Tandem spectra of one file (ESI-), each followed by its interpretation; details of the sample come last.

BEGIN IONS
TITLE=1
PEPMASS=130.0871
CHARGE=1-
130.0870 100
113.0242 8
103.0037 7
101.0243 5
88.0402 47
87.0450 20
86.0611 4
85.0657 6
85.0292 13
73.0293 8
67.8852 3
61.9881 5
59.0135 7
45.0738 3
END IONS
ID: The ion is C6H12NO2-. Class: Carboxylic acids and derivatives. (p = 1.00). It comes off at 2.5 min. CE 30.
Assigned peaks: 59.0135 = C2H3O2-; 73.0293 = C3H5O2-; 85.0292 = C4H5O2-; 85.0657 = C5H9O-; 86.0611 = C4H8NO-; 87.0450 = C4H7O2-; 88.0402 = C3H6NO2-; 130.0870 = precursor

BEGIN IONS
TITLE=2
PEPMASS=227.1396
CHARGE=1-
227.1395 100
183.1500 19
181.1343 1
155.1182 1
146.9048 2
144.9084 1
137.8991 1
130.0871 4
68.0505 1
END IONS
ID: The ion is C11H19N2O3-. Class: Carboxylic acids and derivatives. (p = 1.00). It comes off at 2.6 min. CE 30.
Assigned peaks: 68.0505 = C4H6N-; 130.0871 = C6H12NO2-; 155.1182 = C8H15N2O-; 181.1343 = C10H17N2O-; 183.1500 = C10H19N2O-; 227.1395 = precursor

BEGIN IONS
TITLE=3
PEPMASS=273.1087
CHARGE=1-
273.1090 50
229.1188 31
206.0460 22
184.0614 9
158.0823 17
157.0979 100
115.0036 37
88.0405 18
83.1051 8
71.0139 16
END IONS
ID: The ion is C11H17N2O6-. (p = 1.00). It comes off at 2.7 min. CE 30.
Assigned peaks: 71.0139 = C3H3O2-; 88.0405 = C3H6NO2-; 115.0036 = C4H3O4-; 157.0979 = C7H13N2O2-; 158.0823 = C7H12NO3-; 184.0614 = C8H10NO4-; 206.0460 = C10H8NO4-; 229.1188 = C10H17N2O4-; 273.1090 = precursor

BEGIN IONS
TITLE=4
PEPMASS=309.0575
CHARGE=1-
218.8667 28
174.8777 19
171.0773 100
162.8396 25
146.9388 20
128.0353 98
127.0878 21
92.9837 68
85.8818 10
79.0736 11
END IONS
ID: C10H17N2O5S2-; most likely C10H18N2O5S2 as [M-H]-. No structure assigned. Class: Carboxylic acids and derivatives. (p = 0.95). It comes off at 2.8 min. CE 30.
Ranked candidates for C10H18N2O5S2 [M-H]-: CSCSCC(NC(=O)CCC(N)C(=O)O)C(=O)O (in silico), p=0.16; CCSSCC(NC(=O)CCC(N)C(=O)O)C(=O)O (in silico), p=0.04; other, p=0.80
Assigned peaks: 127.0878 = C6H11N2O-; 128.0353 = C5H6NO3-; 171.0773 = C7H11N2O3-

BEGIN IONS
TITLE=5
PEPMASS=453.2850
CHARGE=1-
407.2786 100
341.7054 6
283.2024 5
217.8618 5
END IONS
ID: The ion is C25H41O7-. Class: Steroids and steroid derivatives. (p = 1.00). It comes off at 2.8 min. CE 30.
Assigned peaks: 407.2786 = C24H39O5-

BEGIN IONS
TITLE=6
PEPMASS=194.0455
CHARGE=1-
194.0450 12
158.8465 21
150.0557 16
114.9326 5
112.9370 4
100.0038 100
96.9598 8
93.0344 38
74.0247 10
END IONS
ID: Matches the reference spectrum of 4-Hydroxyhippuric acid. Formula C9H9NO4, ion [M-H]-, structure O=C(O)CNC(=O)c1ccc(O)cc1. (Benzene and substituted derivatives). It comes off at 2.8 min. CE 30.
Assigned peaks: 74.0247 = C2H4NO2- glycinate; 93.0344 = C6H5O- (piece *c1ccc(O)cc1); 100.0038 = C3H2NO3-; 150.0557 = C8H8NO2-; 194.0450 = precursor

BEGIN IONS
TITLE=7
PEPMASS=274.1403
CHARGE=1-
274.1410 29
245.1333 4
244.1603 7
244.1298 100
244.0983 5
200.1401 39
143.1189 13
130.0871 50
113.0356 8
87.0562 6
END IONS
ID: C11H20N3O5-; most likely C11H21N3O5 as [M-H]-. No structure assigned. Class: Carboxylic acids and derivatives. (p = 0.98). It comes off at 2.8 min. CE 30.
Ranked candidates for C11H21N3O5 [M-H]-: Ser-Gly-Ile, CCC(C)C(NC(=O)CNC(=O)C(N)CO)C(=O)O, p=0.08; Ser-Gly-Leu, CC(C)CC(NC(=O)CNC(=O)C(N)CO)C(=O)O, p=0.05; other, p=0.87
Assigned peaks: 87.0562 = C3H7N2O-; 113.0356 = C4H5N2O2-; 130.0871 = C6H12NO2-; 143.1189 = C7H15N2O-; 200.1401 = C9H18N3O2-; 244.1298 = C10H18N3O4-; 274.1410 = precursor

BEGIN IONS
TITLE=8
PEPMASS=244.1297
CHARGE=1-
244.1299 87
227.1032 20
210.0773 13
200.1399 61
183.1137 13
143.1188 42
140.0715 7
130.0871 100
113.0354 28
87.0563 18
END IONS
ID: The ion is C10H18N3O4-. Class: Carboxylic acids and derivatives. (p = 1.00). It comes off at 2.8 min. CE 30.
Assigned peaks: 87.0563 = C3H7N2O-; 113.0354 = C4H5N2O2-; 130.0871 = C6H12NO2-; 140.0715 = C7H10NO2-; 143.1188 = C7H15N2O-; 183.1137 = C9H15N2O2-; 200.1399 = C9H18N3O2-; 227.1032 = C10H15N2O4-; 244.1299 = precursor

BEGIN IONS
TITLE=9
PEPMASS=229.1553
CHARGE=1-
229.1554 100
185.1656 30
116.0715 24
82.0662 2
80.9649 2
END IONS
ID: C11H21N2O3-; most likely C11H22N2O3 as [M-H]-. No structure assigned. Class: Carboxylic acids and derivatives. (p = 1.00). It comes off at 2.8 min. CE 30.
Ranked candidates for C11H22N2O3 [M-H]-: Leucylvaline, CC(C)CC(N)C(=O)NC(C(=O)O)C(C)C, p=0.27; H-Ile-Val-OH, CCC(C)C(N)C(=O)NC(C(=O)O)C(C)C, p=0.12; other, p=0.61
Assigned peaks: 82.0662 = C5H8N-; 116.0715 = C5H10NO2-; 185.1656 = C10H21N2O-; 229.1554 = precursor

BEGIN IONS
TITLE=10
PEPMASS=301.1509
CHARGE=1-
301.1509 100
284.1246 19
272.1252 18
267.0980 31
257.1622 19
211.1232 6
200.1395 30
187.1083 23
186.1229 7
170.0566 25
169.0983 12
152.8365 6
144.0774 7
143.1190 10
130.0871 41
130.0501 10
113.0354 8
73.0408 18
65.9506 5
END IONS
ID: C12H21N4O5-; most likely C12H22N4O5 as [M-H]-. No structure assigned. Class: Polypeptides. (p = 0.98). It comes off at 2.9 min. CE 30.
Assigned peaks: 73.0408 = C2H5N2O-; 113.0354 = C4H5N2O2-; 130.0501 = C5H8NO3-; 130.0871 = C6H12NO2-; 143.1190 = C7H15N2O-; 144.0774 = C5H10N3O2-; 169.0983 = C8H13N2O2-; 170.0566 = C6H8N3O3-; 187.1083 = C8H15N2O3-; 200.1395 = C9H18N3O2-; 257.1622 = C11H21N4O3-; 272.1252 = C11H18N3O5-; 284.1246 = C12H18N3O5-; 301.1509 = precursor

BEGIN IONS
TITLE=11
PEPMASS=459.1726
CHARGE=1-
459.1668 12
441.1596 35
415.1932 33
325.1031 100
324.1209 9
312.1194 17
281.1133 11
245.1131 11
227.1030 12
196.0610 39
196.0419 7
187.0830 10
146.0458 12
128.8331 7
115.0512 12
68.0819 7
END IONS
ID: C18H27N4O10-; most likely C18H28N4O10 as [M-H]-. No structure assigned. Class: Polypeptides. (p = 0.94). It comes off at 2.9 min. CE 30.
Ranked candidates for C18H28N4O10 [M-H]-: CC(=O)NCC(=O)NC(CC(=O)O)C(=O)NC(C(=O)NC(CCC(=O)O)C(=O)O)C(C)C, p=0.44; other, p=0.56
Assigned peaks: 115.0512 = C4H7N2O2-; 146.0458 = C5H8NO4-; 187.0830 = C6H11N4O3-; 196.0610 = C9H10NO4-; 227.1030 = C10H15N2O4-; 245.1131 = C10H17N2O5-; 281.1133 = C13H17N2O5-; 312.1194 = C13H18N3O6-; 325.1031 = C14H17N2O7-

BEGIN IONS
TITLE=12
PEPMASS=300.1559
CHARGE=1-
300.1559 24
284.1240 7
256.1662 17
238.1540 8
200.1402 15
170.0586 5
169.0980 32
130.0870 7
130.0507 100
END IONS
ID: The ion is C13H22N3O5-. Class: Carboxylic acids and derivatives. (p = 1.00). It comes off at 2.9 min. CE 30.
Assigned peaks: 130.0507 = C5H8NO3-; 130.0870 = C6H12NO2-; 169.0980 = C8H13N2O2-; 200.1402 = C9H18N3O2-; 256.1662 = C12H22N3O3-; 284.1240 = C12H18N3O5-; 300.1559 = precursor

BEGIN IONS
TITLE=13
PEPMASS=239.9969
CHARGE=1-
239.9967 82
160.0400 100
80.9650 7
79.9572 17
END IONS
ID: C9H6NO5S-; most likely C9H7NO5S as [M-H]-. No structure assigned. (p = 1.00). It comes off at 2.9 min. CE 30.
Ranked candidates for C9H7NO5S [M-H]-: (8-hydroxyquinolin-5-yl) hydrogen sulfate, O=S(=O)(O)Oc1ccc(O)c2ncccc12, p=0.15; 2,8-Quinolinediol 2-sulfate, O=S(=O)(O)Oc1ccc2cccc(O)c2n1, p=0.05; other, p=0.80
Assigned peaks: 80.9650 = HO3S-; 160.0400 = C9H6NO2-; 239.9967 = precursor

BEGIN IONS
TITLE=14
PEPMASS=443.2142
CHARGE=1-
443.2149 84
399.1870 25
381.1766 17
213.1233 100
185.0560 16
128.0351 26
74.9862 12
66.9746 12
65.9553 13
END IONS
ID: C19H31N4O8-; most likely C19H32N4O8 as [M-H]-. No structure assigned. (p = 0.98). It comes off at 2.9 min. CE 30.
Assigned peaks: 128.0351 = C5H6NO3-; 185.0560 = C7H9N2O4-; 213.1233 = C10H17N2O3-; 381.1766 = C17H25N4O6-; 399.1870 = C17H27N4O7-; 443.2149 = precursor

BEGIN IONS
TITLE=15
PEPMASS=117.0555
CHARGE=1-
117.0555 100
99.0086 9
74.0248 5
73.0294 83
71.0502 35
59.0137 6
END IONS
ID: The ion is C5H9O3-. (p = 1.00). It comes off at 2.9 min. CE 30.
Assigned peaks: 59.0137 = C2H3O2-; 71.0502 = C4H7O-; 73.0294 = C3H5O2-; 117.0555 = precursor

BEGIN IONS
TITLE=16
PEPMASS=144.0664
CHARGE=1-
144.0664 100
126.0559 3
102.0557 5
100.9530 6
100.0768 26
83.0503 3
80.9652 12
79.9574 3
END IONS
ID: C6H10NO3-; most likely C6H11NO3 as [M-H]-. No structure assigned. (p = 0.96). It comes off at 3.0 min. CE 30.
Ranked candidates for C6H11NO3 [M-H]-: 4-acetamidobutanoate, CC(=O)NCCCC(=O)O, p=0.16; other, p=0.84
Assigned peaks: 83.0503 = C5H7O-; 100.0768 = C5H10NO-; 102.0557 = C4H8NO2-; 126.0559 = C6H8NO2-; 144.0664 = precursor

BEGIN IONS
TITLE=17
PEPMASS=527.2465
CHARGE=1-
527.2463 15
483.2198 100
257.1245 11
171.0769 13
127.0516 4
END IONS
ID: C22H35N6O9-; most likely C22H36N6O9 as [M-H]-. No structure assigned. Class: Polypeptides. (p = 0.97). It comes off at 3.0 min. CE 30.
Assigned peaks: 127.0516 = C5H7N2O2-; 171.0769 = C7H11N2O3-; 483.2198 = C20H31N6O8-; 527.2463 = precursor

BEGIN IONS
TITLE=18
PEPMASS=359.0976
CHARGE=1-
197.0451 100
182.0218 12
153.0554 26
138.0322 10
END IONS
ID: C15H19O10-; most likely C15H20O10 as [M-H]-. No structure assigned. (p = 0.99). It comes off at 3.0 min. CE 30.
Ranked candidates for C15H20O10 [M-H]-: Glucosyringic acid, COc1cc(C(=O)O)cc(OC)c1OC1OC(CO)C(O)C(O)C1O, p=0.19; other, p=0.81
Assigned peaks: 138.0322 = C7H6O3-•; 153.0554 = C8H9O3-; 182.0218 = C8H6O5-•; 197.0451 = C9H9O5-

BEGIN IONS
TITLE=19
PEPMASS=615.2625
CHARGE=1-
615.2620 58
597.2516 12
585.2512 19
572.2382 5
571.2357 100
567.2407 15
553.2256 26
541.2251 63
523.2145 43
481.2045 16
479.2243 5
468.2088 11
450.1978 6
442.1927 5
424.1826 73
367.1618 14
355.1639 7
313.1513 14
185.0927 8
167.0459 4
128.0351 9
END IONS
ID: The ion is C25H39N6O12-. (p = 0.98). It comes off at 3.0 min. CE 30.
Assigned peaks: 128.0351 = C5H6NO3-; 167.0459 = C7H7N2O3-; 185.0927 = C8H13N2O3-; 313.1513 = C13H21N4O5-; 367.1618 = C16H23N4O6-; 481.2045 = C20H29N6O8-; 523.2145 = C22H31N6O9-; 541.2251 = C22H33N6O10-; 553.2256 = C23H33N6O10-; 567.2407 = C24H35N6O10-; 571.2357 = C23H35N6O11-; 585.2512 = C24H37N6O11-; 597.2516 = C25H37N6O11-; 615.2620 = precursor

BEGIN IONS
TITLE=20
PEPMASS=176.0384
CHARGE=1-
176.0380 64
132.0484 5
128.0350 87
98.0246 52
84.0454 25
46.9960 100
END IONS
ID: Neutral formula C6H11NO3S ([M-H]-); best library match N-formyl-l-methionine, SMILES CSCCC(NC=O)C(=O)O. A positional isomer or stereoisomer could give the same spectrum. Compound class: Organic acids and derivatives / Carboxylic acids and derivatives. It comes off at 3.0 min. CE 30.
Assigned peaks: 46.9960 = CH3S-; 84.0454 = C4H6NO-; 98.0246 = C4H4NO2-; 128.0350 = C5H6NO3-; 132.0484 = C5H10NOS-; 176.0380 = precursor

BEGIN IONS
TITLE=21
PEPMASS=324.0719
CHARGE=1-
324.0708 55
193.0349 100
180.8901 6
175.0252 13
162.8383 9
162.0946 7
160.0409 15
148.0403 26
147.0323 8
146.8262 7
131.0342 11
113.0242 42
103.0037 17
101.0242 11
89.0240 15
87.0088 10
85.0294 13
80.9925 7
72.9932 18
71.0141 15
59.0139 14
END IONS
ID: C14H14NO8-; most likely C14H15NO8 as [M-H]-. No structure assigned. (p = 0.97). It comes off at 3.0 min. CE 30.
Assigned peaks: 59.0139 = C2H3O2-; 71.0141 = C3H3O2-; 72.9932 = C2HO3-; 85.0294 = C4H5O2-; 87.0088 = C3H3O3-; 89.0240 = C3H5O3-; 101.0242 = C4H5O3-; 103.0037 = C3H3O4-; 113.0242 = C5H5O3-; 131.0342 = C5H7O4-; 148.0403 = C8H6NO2-; 160.0409 = C9H6NO2-; 175.0252 = C6H7O6-; 193.0349 = C6H9O7-; 324.0708 = precursor

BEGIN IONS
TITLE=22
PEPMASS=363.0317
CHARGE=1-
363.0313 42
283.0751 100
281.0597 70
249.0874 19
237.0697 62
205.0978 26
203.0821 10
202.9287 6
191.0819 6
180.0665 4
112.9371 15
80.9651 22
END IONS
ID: Level 4: C12H16N2O7S2 | [M-H]-. It comes off at 3.0 min. CE 30.
Assigned peaks: 80.9651 = HO3S-; 112.9371 = HO3S2-; 180.0665 = C9H10NO3-; 191.0819 = C10H11N2O2-; 203.0821 = C11H11N2O2-; 205.0978 = C11H13N2O2-; 237.0697 = C11H13N2O2S-; 249.0874 = C12H13N2O4-; 281.0597 = C12H13N2O4S-; 283.0751 = C12H15N2O4S-; 363.0313 = precursor

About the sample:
Source: Mus musculus
Instrument: Thermo Orbitrap Exploris 120
Study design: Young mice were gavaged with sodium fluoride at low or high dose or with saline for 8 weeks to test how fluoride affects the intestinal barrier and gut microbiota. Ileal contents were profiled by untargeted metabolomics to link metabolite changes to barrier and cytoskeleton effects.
Sample metadata: material: ileal contents; extract: 80% methanol-water; dose: 0 mg/kg; time: 8 weeks; treatment: saline control (gavage); strain: C57BL/6J
Dataset: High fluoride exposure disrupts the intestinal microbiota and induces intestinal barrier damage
